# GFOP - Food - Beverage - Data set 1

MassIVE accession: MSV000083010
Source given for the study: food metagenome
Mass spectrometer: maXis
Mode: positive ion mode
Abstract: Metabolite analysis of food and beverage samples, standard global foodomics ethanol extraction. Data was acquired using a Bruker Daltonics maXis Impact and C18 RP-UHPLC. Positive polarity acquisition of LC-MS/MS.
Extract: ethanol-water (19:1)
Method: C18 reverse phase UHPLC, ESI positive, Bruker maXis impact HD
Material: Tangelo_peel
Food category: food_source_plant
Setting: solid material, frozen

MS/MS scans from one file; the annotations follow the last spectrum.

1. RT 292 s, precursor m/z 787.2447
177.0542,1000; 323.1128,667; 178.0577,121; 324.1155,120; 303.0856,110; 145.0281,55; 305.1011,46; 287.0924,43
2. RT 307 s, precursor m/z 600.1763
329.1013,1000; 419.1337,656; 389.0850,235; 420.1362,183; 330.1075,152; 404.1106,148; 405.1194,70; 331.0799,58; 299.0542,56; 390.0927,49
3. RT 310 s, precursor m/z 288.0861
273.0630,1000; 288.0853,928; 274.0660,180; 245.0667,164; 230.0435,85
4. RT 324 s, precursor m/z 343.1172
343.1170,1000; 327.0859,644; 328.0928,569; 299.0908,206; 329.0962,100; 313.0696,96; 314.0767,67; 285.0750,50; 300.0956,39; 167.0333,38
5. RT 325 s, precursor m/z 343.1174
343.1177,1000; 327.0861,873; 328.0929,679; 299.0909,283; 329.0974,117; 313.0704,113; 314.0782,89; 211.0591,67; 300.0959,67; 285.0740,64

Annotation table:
1 (787.2447): The ion is C38H43O18+. Likely class: Flavonoids. Confidence 0.98.
2 (600.1763): No annotation.
3 (288.0861): C15H14NO5+; most likely C15H13NO5 as [M+H]+. No structure assigned.
4 (343.1172): [M+H]+, C19H18O6, COc1cc(OC)c2c(=O)cc(-c3ccc(OC)c(OC)c3)oc2c1, 5,7,3',4'-Tetramethoxyflavone [level 2]. Compound class: Phenylpropanoids and polyketides / Flavonoids.
5 (343.1174): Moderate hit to 5,7,3',4'-Tetramethoxyflavone, COc1cc(OC)c2c(=O)cc(-c3ccc(OC)c(OC)c3)oc2c1; C19H18O6 as [M+H]+. The formula is firmer than the structure. Compound class: Flavonoids.
